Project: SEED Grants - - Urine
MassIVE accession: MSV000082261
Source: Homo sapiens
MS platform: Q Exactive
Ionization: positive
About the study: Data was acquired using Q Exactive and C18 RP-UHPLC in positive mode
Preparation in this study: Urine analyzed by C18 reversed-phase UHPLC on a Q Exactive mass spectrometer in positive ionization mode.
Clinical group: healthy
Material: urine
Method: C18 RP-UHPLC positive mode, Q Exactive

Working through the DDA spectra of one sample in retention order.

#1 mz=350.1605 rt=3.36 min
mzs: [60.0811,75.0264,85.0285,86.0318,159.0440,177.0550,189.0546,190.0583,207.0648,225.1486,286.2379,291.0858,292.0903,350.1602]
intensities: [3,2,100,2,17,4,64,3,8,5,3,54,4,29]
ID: Ion formula C18H24NO6+; adduct and structure open.
Peak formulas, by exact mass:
- 85.0285 C4H5O2+
- 159.0440 C10H7O2+
- 189.0546 C11H9O3+
- 207.0648 C11H11O4+
- 225.1486 C13H21O3+
- 291.0858 C15H15O6+
- 350.1602 C18H24NO6+ precursor

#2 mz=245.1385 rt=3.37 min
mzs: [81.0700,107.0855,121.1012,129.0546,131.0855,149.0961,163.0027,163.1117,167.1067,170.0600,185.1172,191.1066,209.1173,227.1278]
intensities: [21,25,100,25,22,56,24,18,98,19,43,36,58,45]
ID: Likely formula C12H20O5 ([M+H]+, ion C12H21O5+).
Candidates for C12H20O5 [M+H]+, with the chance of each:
- 6-[5-(carboxymethyl)oxolan-2-yl]hexanoic acid, O=C(O)CCCCCC1CCC(CC(=O)O)O1 0.11
- none of these 0.89
Peak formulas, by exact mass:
- 81.0700 C6H9+
- 107.0855 C8H11+
- 121.1012 C9H13+
- 129.0546 C6H9O3+
- 131.0855 C10H11+
- 149.0961 C10H13O+
- 163.1117 C11H15O+
- 167.1067 C10H15O2+
- 185.1172 C10H17O3+
- 191.1066 C12H15O2+
- 209.1173 C12H17O3+
- 227.1278 C12H19O4+

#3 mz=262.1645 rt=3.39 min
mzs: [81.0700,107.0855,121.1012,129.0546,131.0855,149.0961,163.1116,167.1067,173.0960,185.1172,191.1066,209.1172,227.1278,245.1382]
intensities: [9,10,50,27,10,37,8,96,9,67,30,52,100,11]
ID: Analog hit: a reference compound | CCCCCCC(C(=O)O)C(O)CC(=O)O | [M+NH4]+ | delta +12.0000 | +C. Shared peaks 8, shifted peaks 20. So [M+NH4]+ of C12H20O5. The scaffold is a hypothesis.
Peak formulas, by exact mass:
- 81.0700 C6H9+
- 107.0855 C8H11+
- 121.1012 C9H13+
- 131.0855 C10H11+
- 149.0961 C10H13O+
- 163.1116 C11H15O+
- 167.1067 C10H15O2+
- 185.1172 C10H17O3+
- 191.1066 C12H15O2+
- 209.1172 C12H17O3+
- 227.1278 C12H19O4+

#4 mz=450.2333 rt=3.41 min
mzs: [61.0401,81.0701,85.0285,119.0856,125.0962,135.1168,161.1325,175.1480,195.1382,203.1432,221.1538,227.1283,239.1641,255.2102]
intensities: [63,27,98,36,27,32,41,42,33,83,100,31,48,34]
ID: Best ion formula, uncertain: C20H36NO10+.
Peak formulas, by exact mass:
- 81.0701 C6H9+
- 85.0285 C4H5O2+
- 119.0856 C9H11+
- 125.0962 C8H13O+
- 135.1168 C10H15+
- 161.1325 C12H17+
- 175.1480 C13H19+
- 195.1382 C12H19O2+
- 203.1432 C14H19O+
- 221.1538 C14H21O2+
- 227.1283 C12H19O4+
- 239.1641 C14H23O3+
- 255.2102 C19H27+

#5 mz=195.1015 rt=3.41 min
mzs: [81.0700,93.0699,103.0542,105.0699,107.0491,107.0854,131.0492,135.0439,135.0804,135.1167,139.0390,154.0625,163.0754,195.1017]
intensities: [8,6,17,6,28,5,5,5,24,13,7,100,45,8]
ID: [M+H]+, C11H14O3, C=CCc1cc(OC)c(O)c(OC)c1, 4-Allyl-2,6-dimethoxyphenol [level 2]. Belongs to Phenols.
Peak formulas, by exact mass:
- 103.0542 C8H7+
- 105.0699 C8H9+
- 107.0491 C7H7O+ hydroxybenzyl
- 131.0492 C9H7O+
- 135.0439 C8H7O2+
- 135.0804 C9H11O+
- 139.0390 C7H7O3+
- 154.0625 C8H10O3+•
- 163.0754 C10H11O2+
- 195.1017 C11H15O3+ precursor

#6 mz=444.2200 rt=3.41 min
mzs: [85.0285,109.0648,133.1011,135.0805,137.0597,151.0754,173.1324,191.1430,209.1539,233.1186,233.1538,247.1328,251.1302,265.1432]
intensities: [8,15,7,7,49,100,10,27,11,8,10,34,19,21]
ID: Likely formula C21H30O9 ([M+NH4]+, ion C21H34NO9+).
Candidates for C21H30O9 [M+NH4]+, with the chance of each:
- gamma-CEHC Glc, Cc1c(OC2OC(CO)C(O)C(O)C2O)cc2c(c1C)OC(C)(CCC(=O)O)CC2 0.37
- none of these 0.63
Peak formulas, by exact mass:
- 85.0285 C4H5O2+
- 109.0648 C7H9O+
- 133.1011 C10H13+
- 135.0805 C9H11O+
- 137.0597 C8H9O2+
- 151.0754 C9H11O2+
- 173.1324 C13H17+
- 191.1430 C13H19O+
- 209.1539 C13H21O2+
- 233.1538 C15H21O2+
- 247.1328 C15H19O3+
- 265.1432 C15H21O4+

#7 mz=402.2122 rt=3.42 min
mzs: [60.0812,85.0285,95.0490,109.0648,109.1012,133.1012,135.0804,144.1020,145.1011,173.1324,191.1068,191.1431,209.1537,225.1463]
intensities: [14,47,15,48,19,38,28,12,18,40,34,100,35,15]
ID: Likely formula C19H28O8 ([M+NH4]+, ion C19H32NO8+).
Peak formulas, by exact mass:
- 85.0285 C4H5O2+
- 95.0490 C6H7O+
- 109.0648 C7H9O+
- 109.1012 C8H13+
- 133.1012 C10H13+
- 135.0804 C9H11O+
- 145.1011 C11H13+
- 173.1324 C13H17+
- 191.1068 C12H15O2+
- 191.1431 C13H19O+
- 209.1537 C13H21O2+

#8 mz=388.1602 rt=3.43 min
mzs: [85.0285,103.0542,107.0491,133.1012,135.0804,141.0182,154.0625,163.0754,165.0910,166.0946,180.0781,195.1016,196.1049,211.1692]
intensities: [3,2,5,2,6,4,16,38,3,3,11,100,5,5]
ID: Likely formula C17H22O9 ([M+NH4]+, ion C17H26NO9+). Likely class: Organooxygen compounds.
Candidates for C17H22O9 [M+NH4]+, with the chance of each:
- C=CCc1cc(OC)c(OC2OC(C(=O)O)C(O)C(O)C2O)c(OC)c1 (in silico) 0.16
- C=CCc1cc(OC)c(OC)c(OC2OC(C(=O)O)C(O)C(O)C2O)c1 (in silico) 0.04
- none of these 0.80
Peak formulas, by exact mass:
- 107.0491 C7H7O+
- 135.0804 C9H11O+
- 141.0182 C6H5O4+
- 154.0625 C8H10O3+•
- 163.0754 C10H11O2+
- 180.0781 C10H12O3+•
- 195.1016 C11H15O3+
- 211.1692 C13H23O2+

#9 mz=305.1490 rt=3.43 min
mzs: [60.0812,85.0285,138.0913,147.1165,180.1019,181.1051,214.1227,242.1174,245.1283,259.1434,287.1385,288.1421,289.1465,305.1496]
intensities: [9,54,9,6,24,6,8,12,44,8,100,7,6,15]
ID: Likely formula C16H20N2O4 ([M+H]+, ion C16H21N2O4+).
Peak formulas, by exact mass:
- 60.0812 C3H10N+
- 85.0285 C4H5O2+
- 138.0913 C8H12NO+
- 147.1165 C11H15+
- 180.1019 C10H14NO2+
- 214.1227 C14H16NO+
- 242.1174 C15H16NO2+
- 245.1283 C14H17N2O2+
- 259.1434 C15H19N2O2+
- 287.1385 C16H19N2O3+
- 305.1496 C16H21N2O4+ precursor

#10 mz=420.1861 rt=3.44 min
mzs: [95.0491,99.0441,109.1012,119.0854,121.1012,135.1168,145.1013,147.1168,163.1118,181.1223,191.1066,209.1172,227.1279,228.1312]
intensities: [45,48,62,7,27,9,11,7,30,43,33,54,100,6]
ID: Likely formula C18H26O10 ([M+NH4]+, ion C18H30NO10+).
Peak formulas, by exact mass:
- 95.0491 C6H7O+
- 99.0441 C5H7O2+
- 109.1012 C8H13+
- 119.0854 C9H11+
- 121.1012 C9H13+
- 135.1168 C10H15+
- 145.1013 C11H13+
- 147.1168 C11H15+
- 163.1118 C11H15O+
- 181.1223 C11H17O2+
- 191.1066 C12H15O2+
- 209.1172 C12H17O3+
- 227.1279 C12H19O4+

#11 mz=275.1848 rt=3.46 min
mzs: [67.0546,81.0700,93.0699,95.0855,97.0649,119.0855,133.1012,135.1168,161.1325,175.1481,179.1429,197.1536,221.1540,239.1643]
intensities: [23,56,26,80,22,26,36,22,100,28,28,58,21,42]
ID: Likely formula C14H26O5 ([M+H]+, ion C14H27O5+).
Peak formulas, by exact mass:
- 67.0546 C5H7+
- 81.0700 C6H9+
- 93.0699 C7H9+
- 95.0855 C7H11+
- 97.0649 C6H9O+
- 119.0855 C9H11+
- 133.1012 C10H13+
- 135.1168 C10H15+
- 161.1325 C12H17+
- 175.1481 C13H19+
- 179.1429 C12H19O+
- 197.1536 C12H21O2+
- 221.1540 C14H21O2+
- 239.1643 C14H23O3+

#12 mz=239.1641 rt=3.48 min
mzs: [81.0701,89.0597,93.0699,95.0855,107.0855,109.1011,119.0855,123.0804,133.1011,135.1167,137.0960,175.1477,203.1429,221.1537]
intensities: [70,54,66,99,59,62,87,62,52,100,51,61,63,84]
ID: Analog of 1-methyl-4-(6-methylhept-5-en-2-yl)-2,3-dioxabicyclo[2.2.2]oct-5-ene (CC(C)=CCCC(C)C12C=CC(C)(CC1)OO2); mass difference +1.9793, +O -CH2. 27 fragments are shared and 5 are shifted. Ion C14H23O3+, neutral C14H22O3. The scaffold is a hypothesis. Co-elutes with 11, which gives this ion as a fragment: possibly formed in the source.
Peak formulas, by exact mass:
- 81.0701 C6H9+
- 93.0699 C7H9+
- 95.0855 C7H11+
- 107.0855 C8H11+
- 109.1011 C8H13+
- 119.0855 C9H11+
- 123.0804 C8H11O+
- 133.1011 C10H13+
- 135.1167 C10H15+
- 137.0960 C9H13O+
- 175.1477 C13H19+
- 203.1429 C14H19O+
- 221.1537 C14H21O2+

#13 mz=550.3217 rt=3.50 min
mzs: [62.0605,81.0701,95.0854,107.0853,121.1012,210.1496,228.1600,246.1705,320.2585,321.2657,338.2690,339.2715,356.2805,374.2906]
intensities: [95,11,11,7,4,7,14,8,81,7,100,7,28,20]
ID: Ion formula C26H48NO11+; adduct and structure open.
Peak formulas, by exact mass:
- 62.0605 C2H8NO+
- 81.0701 C6H9+
- 95.0854 C7H11+
- 107.0853 C8H11+
- 121.1012 C9H13+
- 210.1496 C12H20NO2+
- 228.1600 C12H22NO3+
- 246.1705 C12H24NO4+
- 320.2585 C20H34NO2+
- 338.2690 C20H36NO3+
- 356.2805 C20H38NO4+
- 374.2906 C20H40NO5+

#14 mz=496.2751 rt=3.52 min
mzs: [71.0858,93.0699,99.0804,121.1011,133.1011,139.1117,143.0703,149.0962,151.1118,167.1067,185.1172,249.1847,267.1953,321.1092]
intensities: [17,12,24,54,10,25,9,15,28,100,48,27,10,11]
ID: Likely formula C22H38O11 ([M+NH4]+, ion C22H42NO11+).
Peak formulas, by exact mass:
- 71.0858 C5H11+
- 93.0699 C7H9+
- 99.0804 C6H11O+
- 121.1011 C9H13+
- 133.1011 C10H13+
- 139.1117 C9H15O+
- 143.0703 C7H11O3+
- 149.0962 C10H13O+
- 151.1118 C10H15O+
- 167.1067 C10H15O2+
- 185.1172 C10H17O3+
- 249.1847 C16H25O2+
- 267.1953 C16H27O3+

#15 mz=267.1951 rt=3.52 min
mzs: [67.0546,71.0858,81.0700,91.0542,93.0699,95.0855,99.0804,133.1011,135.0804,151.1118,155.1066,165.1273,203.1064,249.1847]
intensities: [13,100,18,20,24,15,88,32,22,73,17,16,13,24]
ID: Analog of FA 18:3;O; mass difference -28.0313, -C2H4. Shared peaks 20, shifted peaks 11. Likely C16H26O3, observed as [M+H]+. The scaffold is a hypothesis.
Peak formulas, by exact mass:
- 67.0546 C5H7+
- 71.0858 C5H11+
- 81.0700 C6H9+
- 91.0542 C7H7+
- 93.0699 C7H9+
- 95.0855 C7H11+
- 99.0804 C6H11O+
- 133.1011 C10H13+
- 135.0804 C9H11O+
- 151.1118 C10H15O+
- 249.1847 C16H25O2+

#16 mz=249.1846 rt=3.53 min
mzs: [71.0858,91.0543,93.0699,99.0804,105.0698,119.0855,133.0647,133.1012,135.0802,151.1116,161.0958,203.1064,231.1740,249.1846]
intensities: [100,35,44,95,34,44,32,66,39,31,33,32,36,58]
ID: Ion formula C16H25O2+; adduct and structure open.
Peak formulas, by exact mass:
- 71.0858 C5H11+
- 91.0543 C7H7+
- 93.0699 C7H9+
- 99.0804 C6H11O+
- 105.0698 C8H9+
- 119.0855 C9H11+
- 133.0647 C9H9O+
- 133.1012 C10H13+
- 135.0802 C9H11O+
- 151.1116 C10H15O+
- 161.0958 C11H13O+
- 231.1740 C16H23O+
- 249.1846 C16H25O2+ precursor

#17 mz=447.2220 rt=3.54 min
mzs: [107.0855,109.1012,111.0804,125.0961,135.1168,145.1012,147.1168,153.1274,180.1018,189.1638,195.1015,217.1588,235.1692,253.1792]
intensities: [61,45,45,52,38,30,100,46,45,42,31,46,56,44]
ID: Ion formula C21H35O10+; adduct and structure open.
Peak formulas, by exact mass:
- 107.0855 C8H11+
- 109.1012 C8H13+
- 111.0804 C7H11O+
- 125.0961 C8H13O+
- 135.1168 C10H15+
- 145.1012 C11H13+
- 147.1168 C11H15+
- 153.1274 C10H17O+
- 189.1638 C14H21+
- 195.1015 C11H15O3+
- 217.1588 C15H21O+
- 235.1692 C15H23O2+
- 253.1792 C15H25O3+

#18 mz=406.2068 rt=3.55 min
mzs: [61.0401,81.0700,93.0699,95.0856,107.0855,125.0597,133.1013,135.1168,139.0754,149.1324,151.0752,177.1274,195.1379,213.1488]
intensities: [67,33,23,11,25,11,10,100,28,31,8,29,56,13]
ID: Likely formula C18H28O9 ([M+NH4]+, ion C18H32NO9+).
Peak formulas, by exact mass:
- 81.0700 C6H9+
- 93.0699 C7H9+
- 95.0856 C7H11+
- 107.0855 C8H11+
- 125.0597 C7H9O2+
- 133.1013 C10H13+
- 135.1168 C10H15+
- 139.0754 C8H11O2+
- 149.1324 C11H17+
- 151.0752 C9H11O2+
- 177.1274 C12H17O+
- 195.1379 C12H19O2+
- 213.1488 C12H21O3+

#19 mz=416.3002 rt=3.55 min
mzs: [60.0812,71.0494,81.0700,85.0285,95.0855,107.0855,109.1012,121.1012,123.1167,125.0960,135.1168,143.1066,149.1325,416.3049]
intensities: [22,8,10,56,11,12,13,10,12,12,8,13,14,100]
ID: acylcarnitine; CAR 15:1;O2; C22H41NO6; [M+H]+.
Peak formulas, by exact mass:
- 60.0812 C3H10N+
- 71.0494 C4H7O+
- 81.0700 C6H9+
- 85.0285 C4H5O2+
- 95.0855 C7H11+
- 107.0855 C8H11+
- 109.1012 C8H13+
- 121.1012 C9H13+
- 123.1167 C9H15+
- 125.0960 C8H13O+
- 135.1168 C10H15+
- 143.1066 C8H15O2+
- 149.1325 C11H17+
- 416.3049 C22H42NO6+ precursor

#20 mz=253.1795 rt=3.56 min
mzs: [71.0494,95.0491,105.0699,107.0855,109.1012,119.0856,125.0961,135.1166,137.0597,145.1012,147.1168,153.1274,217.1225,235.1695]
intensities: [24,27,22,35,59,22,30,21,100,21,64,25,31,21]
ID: Ion formula C15H25O3+; adduct and structure open.
Peak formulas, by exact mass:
- 71.0494 C4H7O+
- 95.0491 C6H7O+
- 105.0699 C8H9+
- 107.0855 C8H11+
- 109.1012 C8H13+
- 119.0856 C9H11+
- 125.0961 C8H13O+
- 135.1166 C10H15+
- 137.0597 C8H9O2+
- 147.1168 C11H15+
- 153.1274 C10H17O+
- 235.1695 C15H23O2+

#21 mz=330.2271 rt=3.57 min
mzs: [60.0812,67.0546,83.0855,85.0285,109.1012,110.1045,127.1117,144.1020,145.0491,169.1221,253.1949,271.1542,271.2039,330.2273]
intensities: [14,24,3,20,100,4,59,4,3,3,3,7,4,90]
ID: Likely formula C17H31NO5 ([M+H]+, ion C17H32NO5+).
Peak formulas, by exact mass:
- 60.0812 C3H10N+
- 67.0546 C5H7+
- 85.0285 C4H5O2+
- 109.1012 C8H13+
- 127.1117 C8H15O+
- 144.1020 C7H14NO2+
- 271.1542 C14H23O5+
- 330.2273 C17H32NO5+ precursor

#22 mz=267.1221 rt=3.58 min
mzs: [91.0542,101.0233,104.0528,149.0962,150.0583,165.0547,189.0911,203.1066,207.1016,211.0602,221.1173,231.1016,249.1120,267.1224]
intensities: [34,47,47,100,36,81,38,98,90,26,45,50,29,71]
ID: Best ion formula, uncertain: C14H19O5+.
Peak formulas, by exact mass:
- 91.0542 C7H7+
- 101.0233 C4H5O3+
- 149.0962 C10H13O+
- 165.0547 C9H9O3+
- 189.0911 C12H13O2+
- 203.1066 C13H15O2+
- 207.1016 C12H15O3+
- 211.0602 C10H11O5+
- 221.1173 C13H17O3+
- 231.1016 C14H15O3+
- 249.1120 C14H17O4+
- 267.1224 C14H19O5+ precursor

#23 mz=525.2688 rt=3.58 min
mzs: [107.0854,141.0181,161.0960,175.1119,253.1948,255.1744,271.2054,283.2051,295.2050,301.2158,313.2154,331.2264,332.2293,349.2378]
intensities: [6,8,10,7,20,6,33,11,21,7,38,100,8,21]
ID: Likely formula C27H40O10 ([M+H]+, ion C27H41O10+). Likely class: Steroids and steroid derivatives.
Candidates, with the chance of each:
- CC12CC(=O)C3C(CCC4CC(OC5OC(C(=O)O)C(O)C(O)C5O)CCC43C)C1CCC2C(=O)CO as [M+H]+ 0.17
- Cortolone-3-glucuronide, CC12CC(OC3OC(C(=O)O)C(O)C(O)C3O)CCC1CCC1C2C(=O)CC2(C)C1CCC2(O)C(O)CO as [M+H-H2O]+ 0.11
- CC12CC(=O)C3C(CCC4CC(O)CCC43C)C1CCC2C(=O)COC1OC(C(=O)O)C(O)C(O)C1O as [M+H]+ 0.10
- none of these 0.62
Peak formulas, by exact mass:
- 107.0854 C8H11+
- 141.0181 C6H5O4+
- 161.0960 C11H13O+
- 175.1119 C12H15O+
- 253.1948 C19H25+
- 255.1744 C18H23O+
- 271.2054 C19H27O+
- 283.2051 C20H27O+
- 295.2050 C21H27O+
- 301.2158 C20H29O2+
- 313.2154 C21H29O2+
- 331.2264 C21H31O3+
- 349.2378 C21H33O4+

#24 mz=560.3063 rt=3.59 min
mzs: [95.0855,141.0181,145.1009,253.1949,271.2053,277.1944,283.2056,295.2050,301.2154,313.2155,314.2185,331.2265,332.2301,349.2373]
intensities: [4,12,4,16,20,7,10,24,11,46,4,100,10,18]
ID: Likely formula C27H42O11 ([M+NH4]+, ion C27H46NO11+). Likely class: Steroids and steroid derivatives.
Candidates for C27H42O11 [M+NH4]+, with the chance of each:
- CC12CCC(OC3OC(C(=O)O)C(O)C(O)C3O)CC1CCC1C2C(O)CC2(C)C1CCC2(O)C(=O)CO 0.12
- Cortolone-3-glucuronide, CC12CC(OC3OC(C(=O)O)C(O)C(O)C3O)CCC1CCC1C2C(=O)CC2(C)C1CCC2(O)C(O)CO 0.09
- none of these 0.79
Peak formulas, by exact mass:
- 141.0181 C6H5O4+
- 253.1949 C19H25+
- 271.2053 C19H27O+
- 277.1944 C21H25+
- 283.2056 C20H27O+
- 295.2050 C21H27O+
- 301.2154 C20H29O2+
- 331.2265 C21H31O3+
- 349.2373 C21H33O4+

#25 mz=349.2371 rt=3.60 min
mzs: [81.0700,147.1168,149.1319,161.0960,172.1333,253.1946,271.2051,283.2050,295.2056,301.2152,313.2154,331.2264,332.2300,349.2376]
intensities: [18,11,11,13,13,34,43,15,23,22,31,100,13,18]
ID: Ion formula C21H33O4+; adduct and structure open. Likely class: Steroids and steroid derivatives. May be an in-source fragment. Possibly an in-source product of 23.
Peak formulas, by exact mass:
- 81.0700 C6H9+
- 147.1168 C11H15+
- 149.1319 C11H17+
- 161.0960 C11H13O+
- 253.1946 C19H25+
- 271.2051 C19H27O+
- 283.2050 C20H27O+
- 295.2056 C21H27O+
- 301.2152 C20H29O2+
- 313.2154 C21H29O2+
- 331.2264 C21H31O3+
- 349.2376 C21H33O4+ precursor

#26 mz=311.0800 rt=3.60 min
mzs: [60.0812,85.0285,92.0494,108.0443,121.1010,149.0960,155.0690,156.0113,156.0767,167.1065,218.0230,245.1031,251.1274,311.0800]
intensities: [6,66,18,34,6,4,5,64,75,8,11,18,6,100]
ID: [M+H]+ of C12H14N4O4S. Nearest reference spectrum Sulfadimethoxine, COc1cc(NS(=O)(=O)c2ccc(N)cc2)nc(OC)n1; the fit is partial, so an isomer is as likely. The isomer Sulfadoxine (COc1ncnc(NS(=O)(=O)c2ccc(N)cc2)c1OC) fits about as well. Class: Benzene and substituted derivatives.
Peak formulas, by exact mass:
- 92.0494 C6H6N+
- 108.0443 C6H6NO+
- 156.0113 C6H6NO2S+
- 156.0767 C6H10N3O2+
- 218.0230 C6H8N3O4S+
- 245.1031 C12H13N4O2+
- 311.0800 C12H15N4O4S+ precursor

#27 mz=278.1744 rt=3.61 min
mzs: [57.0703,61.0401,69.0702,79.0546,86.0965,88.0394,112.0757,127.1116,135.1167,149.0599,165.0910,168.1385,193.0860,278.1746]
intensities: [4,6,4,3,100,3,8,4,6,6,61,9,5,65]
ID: Best ion formula, uncertain: C16H24NO3+.
Peak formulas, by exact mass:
- 69.0702 C5H9+
- 86.0965 C5H12N+
- 112.0757 C6H10NO+
- 135.1167 C10H15+
- 149.0599 C9H9O2+
- 165.0910 C10H13O2+
- 168.1385 C10H18NO+
- 193.0860 C11H13O3+
- 278.1746 C16H24NO3+ precursor

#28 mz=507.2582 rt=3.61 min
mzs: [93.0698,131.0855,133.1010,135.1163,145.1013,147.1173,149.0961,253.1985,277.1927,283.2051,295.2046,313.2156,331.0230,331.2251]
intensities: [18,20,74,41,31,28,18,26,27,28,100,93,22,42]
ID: Ion formula C27H39O9+; adduct and structure open. Likely class: Steroids and steroid derivatives.
Candidates, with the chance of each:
- Cortolone-3-glucuronide, CC12CC(OC3OC(C(=O)O)C(O)C(O)C3O)CCC1CCC1C2C(=O)CC2(C)C1CCC2(O)C(O)CO as [M+H-2H2O]+ 0.18
- CC12CCC(OC3OC(C(=O)O)C(O)C(O)C3O)CC1CCC1C2C(O)CC2(C)C1CCC2(O)C(=O)CO as [M+H-2H2O]+ 0.11
- CC12CC(=O)C3C(CCC4CC(OC5OC(C(=O)O)C(O)C(O)C5O)CCC43C)C1CCC2C(=O)CO as [M+H-H2O]+ 0.06
- CC12CC(=O)C3C(CCC4CC(O)CCC43C)C1CCC2C(=O)COC1OC(C(=O)O)C(O)C(O)C1O as [M+H-H2O]+ 0.04
- none of these 0.61
Peak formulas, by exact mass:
- 93.0698 C7H9+
- 131.0855 C10H11+
- 133.1010 C10H13+
- 135.1163 C10H15+
- 145.1013 C11H13+
- 147.1173 C11H15+
- 149.0961 C10H13O+
- 283.2051 C20H27O+
- 295.2046 C21H27O+
- 313.2156 C21H29O2+

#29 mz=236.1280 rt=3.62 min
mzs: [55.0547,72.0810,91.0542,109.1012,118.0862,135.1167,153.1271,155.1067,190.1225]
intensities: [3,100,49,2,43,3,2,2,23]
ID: C13H17NO3, [M+H]+, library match (level 2). SMILES CC(C)C(NC(=O)Cc1ccccc1)C(=O)O.
Peak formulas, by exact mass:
- 55.0547 C4H7+
- 72.0810 C4H10N+ valine immonium
- 91.0542 C7H7+ benzyl/tropylium
- 118.0862 C5H12NO2+ (piece *NC(C(=O)O)C(C)C)
- 190.1225 C12H16NO+

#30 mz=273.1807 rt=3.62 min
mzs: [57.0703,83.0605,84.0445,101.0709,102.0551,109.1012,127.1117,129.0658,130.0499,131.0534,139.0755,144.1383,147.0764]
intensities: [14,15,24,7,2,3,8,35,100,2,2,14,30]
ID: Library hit: CCCCCCCC(=O)NC(CCC(N)=O)C(=O)O; C13H24N2O4; [M+H]+.
Peak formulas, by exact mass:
- 57.0703 C4H9+ (piece *CCCC)
- 83.0605 C4H7N2+
- 84.0445 C4H6NO+
- 101.0709 C4H9N2O+
- 102.0551 C4H8NO2+
- 109.1012 C8H13+
- 127.1117 C8H15O+ (piece *C(=O)CCCCCCC)
- 129.0658 C5H9N2O2+
- 130.0499 C5H8NO3+ (piece *C(CCC(N)=O)C(=O)O)
- 144.1383 C8H18NO+ (piece *NC(=O)CCCCCCC)
- 147.0764 C5H11N2O3+ (piece *NC(CCC(N)=O)C(=O)O)
